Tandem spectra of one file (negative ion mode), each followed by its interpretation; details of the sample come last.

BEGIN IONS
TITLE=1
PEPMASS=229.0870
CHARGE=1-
229.087 75 precursor
185.097 54 C13H13O-
172.817 35
170.884 231
167.871 112
159.082 999 C11H11O-
156.923 29
116.929 95
103.015 75
61.988 32
61.084 28
59.014 137 C2H3O2-
END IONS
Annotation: The ion is C14H13O3-. CE 27.5.
Ranked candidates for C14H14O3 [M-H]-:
20% Oc1cccc(CCc2cc(O)cc(O)c2)c1
6% Cc1ccc(C2C=C(O)C(=CO)C(=O)C2)cc1
4% 4-hydroxy-3-(1-phenylpropyl)pyran-2-one, CCC(c1ccccc1)c1c(O)ccoc1=O
70% something else

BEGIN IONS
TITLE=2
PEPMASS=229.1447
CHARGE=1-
229.145 999 precursor
211.134 36 C12H19O3-
209.118 22
185.155 8 C11H21O2-
183.139 7 C11H19O2-
171.103 6 C9H15O3-
167.144 22 C11H19O-
165.129 9 C11H17O-
159.081 5 C11H11O-
155.145 29 C10H19O-
127.113 56 C8H15O-
125.098 43 C8H13O-
97.066 7 C6H9O-
85.030 9 C4H5O2-
84.021 7
71.050 12 C4H7O-
57.034 19 C3H5O-
END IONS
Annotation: The ion is C12H21O4-. CE 27.5.

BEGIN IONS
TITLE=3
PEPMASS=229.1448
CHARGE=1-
229.145 999 precursor
215.130 27 C11H19O4-
212.138 14
211.134 386 C12H19O3-
197.118 30 C11H17O3-
170.883 19
167.872 12
167.144 320 C11H19O-
165.128 11
153.129 39 C10H17O-
137.063 11
103.015 11
94.925 10
82.900 10
77.084 10
60.000 9
59.014 42 C2H3O2-
53.981 10
END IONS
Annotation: The ion is C12H21O4-. Class: Fatty Acyls. CE 27.5.

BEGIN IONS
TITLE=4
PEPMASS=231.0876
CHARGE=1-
231.088 525 precursor
188.972 145
187.110 146
171.066 227 C8H11O4-
170.883 33
169.087 60 C9H13O3-
151.076 20
145.014 32
143.119 49
132.982 69
130.087 134
129.056 26
111.045 192 C6H7O2-
110.069 20
109.066 999 C7H9O-
107.087 53 C8H11-
101.024 191 C4H5O3-
87.009 71 C3H3O3-
83.050 26
78.959 35
73.041 29
73.030 46 C3H5O2-
72.993 149 C2HO3-
69.035 98 C4H5O-
67.055 27
67.019 20
59.014 413 C2H3O2-
57.035 304 C3H5O-
END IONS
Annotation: The ion is C10H15O6-. CE 27.5.

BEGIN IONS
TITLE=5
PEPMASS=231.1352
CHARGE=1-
231.135 190 precursor
188.972 57
188.112 32
187.109 999 C8H15N2O3-
187.027 25
171.067 13
170.883 12
164.072 12
145.014 13
143.119 248 C7H15N2O-
143.037 43
141.103 10
132.982 29
130.088 882 C6H12NO2-
115.998 16
115.005 21
114.002 34
109.066 50 C7H9O-
109.049 13
108.046 14
101.024 14
97.049 16
96.046 12
78.959 17
73.041 165 C2H5N2O-
72.993 63 C2HO3-
59.014 60 C2H3O2-
57.034 21
END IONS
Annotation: Likely formula C10H20N2O4 ([M-H]-, ion C10H19N2O4-). Class: Carboxylic acids and derivatives. CE 27.5.
Ranked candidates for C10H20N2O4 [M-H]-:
30% Threonylleucine, CC(C)CC(NC(=O)C(N)C(C)O)C(=O)O
20% Thr-Ile, CCC(C)C(NC(=O)C(N)C(C)O)C(=O)O
50% something else

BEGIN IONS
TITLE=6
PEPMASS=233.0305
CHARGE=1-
191.056 102
173.046 439
156.972 78
145.009 180
129.020 178 C5H5O4-
120.965 85
111.045 208 C6H7O2-
111.009 155 C5H3O3-
99.009 115 C4H3O3-
93.035 592 C6H5O-
87.009 193 C3H3O3-
85.029 81 C4H5O2-
83.014 151 C4H3O2-
72.993 115 C2HO3-
71.014 448 C3H3O2-
67.019 102 C4H3O-
59.014 999 C2H3O2-
END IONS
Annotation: Likely formula C8H10O8 ([M-H]-, ion C8H9O8-). CE 27.5.

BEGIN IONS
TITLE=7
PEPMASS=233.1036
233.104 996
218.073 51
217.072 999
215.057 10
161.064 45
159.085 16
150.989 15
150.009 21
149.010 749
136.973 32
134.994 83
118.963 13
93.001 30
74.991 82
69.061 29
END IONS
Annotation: Unknown. CE 27.5.

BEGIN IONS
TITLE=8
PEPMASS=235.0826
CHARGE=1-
235.082 29 precursor
174.057 10
164.072 18
163.041 11
147.046 16
144.046 10
119.050 14
117.056 999 C5H9O3-
113.025 13
101.025 13
88.041 71
85.030 13
75.009 10
73.030 54 C3H5O2-
72.993 12
71.014 24
59.014 439 C2H3O2-
END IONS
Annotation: The ion is C9H15O7-. CE 27.5.

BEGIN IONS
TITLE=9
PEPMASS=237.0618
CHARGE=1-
237.062 814 precursor
232.739 18
194.937 23
193.820 23
161.046 20
129.020 152 C5H5O4-
119.036 32 C4H7O4-
113.024 56 C5H5O3-
101.024 129 C4H5O3-
89.025 97 C3H5O3-
87.009 840 C3H3O3-
85.030 41 C4H5O2-
83.014 41 C4H3O2-
78.959 106
75.009 999 C2H3O3-
73.030 26 C3H5O2-
71.014 176 C3H3O2-
59.014 264 C2H3O2-
57.034 27 C3H5O-
END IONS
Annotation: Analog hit: Glucoheptonic acid | O=C(O)C(O)C(O)C(O)C(O)C(O)CO | [M-H]- | delta +12.0000 | +C. So [M-H]- of C8H14O8. The link is tentative. CE 27.5.

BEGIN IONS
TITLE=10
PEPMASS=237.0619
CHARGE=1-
237.062 378 precursor
218.868 19
177.011 12
154.916 36
129.020 176 C5H5O4-
119.035 14
113.025 32
101.024 30
94.926 12
89.025 40 C3H5O3-
87.009 999 C3H3O3-
85.030 50 C4H5O2-
78.959 125
76.928 13
75.009 382 C2H3O3-
72.993 22
71.014 51 C3H3O2-
59.014 97 C2H3O2-
57.034 31
55.019 12
END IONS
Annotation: Likely formula C8H14O8 ([M-H]-, ion C8H13O8-). CE 27.5.
Ranked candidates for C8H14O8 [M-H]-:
34% 3-Deoxy-manno-oct-2-ulosonic acid, O=C(O)C1(O)CC(O)C(O)C(C(O)CO)O1
14% O=C(O)C(=O)CC(O)C(O)C(O)C(O)CO
6% O=C(O)C(O)C1OC(CO)C(O)C(O)C1O
46% something else

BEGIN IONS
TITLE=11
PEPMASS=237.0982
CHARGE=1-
237.098 196 precursor
198.916 13
161.046 352 C6H9O5-
159.030 85 C6H7O5-
143.035 39
129.019 18
125.024 25
119.035 26
113.025 414 C5H5O3-
111.009 22
101.025 987 C4H5O3-
99.009 137 C4H3O3-
97.030 23
95.014 71 C5H3O2-
89.025 127 C3H5O3-
87.009 51 C3H3O3-
85.030 490 C4H5O2-
83.014 183 C4H3O2-
75.009 52 C2H3O3-
73.030 410 C3H5O2-
72.993 38
71.014 999 C3H3O2-
59.014 883 C2H3O2-
58.006 31
57.035 69 C3H5O-
55.019 105 C3H3O-
END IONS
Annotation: The ion is C9H17O7-. Class: Organooxygen compounds. CE 27.5.

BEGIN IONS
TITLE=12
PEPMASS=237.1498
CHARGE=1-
237.150 999 precursor
219.140 85 C14H19O2-
193.160 79 C13H21O-
193.124 16 C12H17O2-
179.107 15 C11H15O2-
177.129 178 C12H17O-
167.108 55 C10H15O2-
165.128 14 C11H17O-
134.056 14
121.030 13 C7H5O2-
116.928 14
71.014 16 C3H3O2-
69.034 49 C4H5O-
59.014 34 C2H3O2-
END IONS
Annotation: The ion is C14H21O3-. CE 27.5.

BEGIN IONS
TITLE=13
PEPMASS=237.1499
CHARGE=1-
237.150 999 precursor
193.161 46 C13H21O-
191.144 29 C13H19O-
179.108 21 C11H15O2-
169.088 14 C9H13O3-
166.131 9
165.129 123 C11H17O-
163.113 17 C11H15O-
153.846 8
149.097 43 C10H13O-
137.097 39 C9H13O-
135.082 10 C9H11O-
125.097 117 C8H13O-
123.082 105 C8H11O-
89.909 7
87.045 10 C4H7O2-
84.941 7
81.035 63 C5H5O-
80.031 7
80.027 35 C5H4O-•
78.959 8
59.014 205 C2H3O2-
57.034 10 C3H5O-
END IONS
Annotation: The ion is C14H21O3-. CE 27.5.

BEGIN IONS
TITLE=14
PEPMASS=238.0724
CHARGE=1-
238.072 518 precursor
221.064 16
220.062 299 C11H10NO4-
210.077 80 C10H12NO4-
176.072 317 C10H10NO2-
174.056 49 C10H8NO2-
172.040 39
158.061 139 C10H8NO-
148.077 46 C9H10NO-
148.041 162 C8H6NO2-
146.061 383 C9H8NO-
144.046 44 C9H6NO-
143.814 12
138.110 12
131.070 37
131.038 118 C8H5NO-•
130.066 999 C9H8N-
128.051 224 C9H6N-
120.046 247 C7H6NO-
118.067 38
99.009 24
92.051 165 C6H6N-
72.993 197 C2HO3-
71.014 97 C3H3O2-
END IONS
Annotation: Likely formula C11H13NO5 ([M-H]-, ion C11H12NO5-). CE 27.5.
Ranked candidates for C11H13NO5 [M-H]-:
11% O=CNc1ccccc1C(O)CC(O)C(=O)O (in silico)
89% something else

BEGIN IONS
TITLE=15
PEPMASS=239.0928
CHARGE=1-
239.092 82 precursor
223.029 28
179.056 15
166.059 33
165.056 999 C9H9O3-
164.048 138 C9H8O3-•
163.040 11
160.052 12
148.049 18
147.045 592 C9H7O2-
146.037 30
145.030 21
130.043 17
129.035 118 C9H5O-
119.051 83 C8H7O-
69.078 54
69.074 17
59.014 36
END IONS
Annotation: The ion is C12H15O5-. CE 27.5.

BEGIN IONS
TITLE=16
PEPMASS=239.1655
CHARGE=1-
239.166 999 precursor
235.899 39
223.027 190
221.155 276 C14H21O2-
195.175 143 C13H23O-
195.140 84 C12H19O2-
179.144 379 C12H19O-
160.842 114
154.042 35
143.162 42
96.960 51
73.064 36
61.988 54
60.084 31
59.014 144 C2H3O2-
END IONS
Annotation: The ion is C14H23O3-. CE 27.5.

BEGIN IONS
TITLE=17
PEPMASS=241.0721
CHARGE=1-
241.072 430 precursor
226.049 147 C10H10O6-•
212.065 37
211.061 999 C10H11O5-
211.026 47 C9H7O6-
196.038 103 C9H8O5-•
194.055 23
193.051 630 C10H9O4-
183.066 251 C9H11O4-
182.019 16
181.014 409 C8H5O5-
179.033 30
178.027 904 C9H6O4-•
167.071 21
163.004 726
153.056 46 C8H9O3-
153.020 258 C7H5O4-
150.032 34
149.025 18
139.040 44 C7H7O3-
139.004 22
138.033 46
135.009 73
125.024 14
123.009 88
109.030 14
95.014 15
59.014 50 C2H3O2-
END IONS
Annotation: Likely formula C11H14O6 ([M-H]-, ion C11H13O6-). CE 27.5.
Ranked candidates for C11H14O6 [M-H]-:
41% 2,3-dihydroxy-1-(4-hydroxy-3,5-dimethoxyphenyl)propan-1-one, COc1cc(C(=O)C(O)CO)cc(OC)c1O
59% something else

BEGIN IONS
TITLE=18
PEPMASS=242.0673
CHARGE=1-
242.067 999 precursor
214.072 150 C9H12NO5-
198.077 493 C9H12NO4-
196.062 356 C9H10NO4-
180.067 71 C9H10NO3-
170.082 123 C8H12NO3-
154.088 59 C8H12NO2-
140.072 348 C7H10NO2-
137.061 75 C8H9O2-
136.077 201 C8H10NO-
134.061 51 C8H8NO-
126.093 61 C7H12NO-
125.061 83 C7H9O2-
124.077 89 C7H10NO-
124.040 91 C6H6NO2-
112.077 803 C6H10NO-
112.040 175 C5H6NO2-
110.061 66 C6H8NO-
110.025 84 C5H4NO2-
107.050 262 C7H7O-
100.041 82 C4H6NO2-
98.025 65 C4H4NO2-
97.029 49 C5H5O2-
85.066 84 C5H9O-
83.014 81 C4H3O2-
82.030 181 C4H4NO-
59.014 58 C2H3O2-
55.019 58 C3H3O-
END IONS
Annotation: The ion is C10H12NO6-. CE 27.5.

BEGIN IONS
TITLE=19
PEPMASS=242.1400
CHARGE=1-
242.139 30 precursor
227.025 31
226.027 194
199.152 23
198.150 999 C11H20NO2-
190.928 16
170.155 168 C10H20NO-
160.842 15
134.895 27
100.077 17
82.066 25
74.991 14
58.030 14
END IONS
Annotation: Likely formula C12H21NO4 ([M-H]-, ion C12H20NO4-). Class: Carboxylic acids and derivatives. CE 27.5.

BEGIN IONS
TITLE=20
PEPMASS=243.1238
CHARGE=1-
243.124 999 precursor
225.113 182 C12H17O4-
211.958 19
199.134 272 C11H19O3-
184.106 19
183.103 741 C10H15O3-
182.127 15
181.124 313 C11H17O2-
165.092 24
163.113 24
140.116 24
139.113 480 C9H15O-
129.056 16
73.029 52 C3H5O2-
68.985 97
68.981 52
59.014 849 C2H3O2-
57.035 33
END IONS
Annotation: The ion is C12H19O5-. CE 27.5.

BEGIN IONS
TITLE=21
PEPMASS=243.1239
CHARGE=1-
243.124 999 precursor
226.117 45
225.114 762 C12H17O4-
208.106 9
207.103 389 C12H15O3-
199.134 127 C11H19O3-
197.117 9
182.127 10
181.124 166 C11H17O2-
163.113 56 C11H15O-
156.058 11
155.144 13 C10H19O-
142.027 14
135.082 8 C9H11O-
125.097 55 C8H13O-
123.082 11 C8H11O-
110.037 14
109.066 9 C7H9O-
99.009 181 C4H3O3- (*C(=O)CCC(=O)O)
97.066 14 C6H9O-
97.030 45 C5H5O2-
89.040 12
83.051 13
71.050 35 C4H7O-
69.072 76
59.014 11 C2H3O2- acetate or sugar cross-ring ion
END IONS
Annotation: C12H20O5, seen as [M-H]-. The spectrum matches 4-Oxododecanedioic acid, O=C(O)CCCCCCCC(=O)CCC(=O)O (MSI level 2). Shorthand FA 12:2;O3. Class: Organic acids and derivatives > Keto acids and derivatives. CE 27.5.

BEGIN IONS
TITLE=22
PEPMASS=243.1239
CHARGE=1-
243.123 61 precursor
223.021 12
202.117 30
201.114 999 C10H17O4-
199.040 19
184.106 15
183.103 692 C10H15O3-
181.124 20
175.040 12
166.060 11
155.108 36
139.113 51 C9H15O-
125.097 25
110.024 15
107.087 43 C8H11-
85.066 27
85.005 13
83.051 16
82.030 12
72.993 98 C2HO3-
69.035 15
59.014 638 C2H3O2-
57.034 24
END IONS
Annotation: The ion is C12H19O5-. CE 27.5.

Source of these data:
Species named by the depositors: Platycodon grandiflorus
Mass spectrometer: Q Exactive
Study: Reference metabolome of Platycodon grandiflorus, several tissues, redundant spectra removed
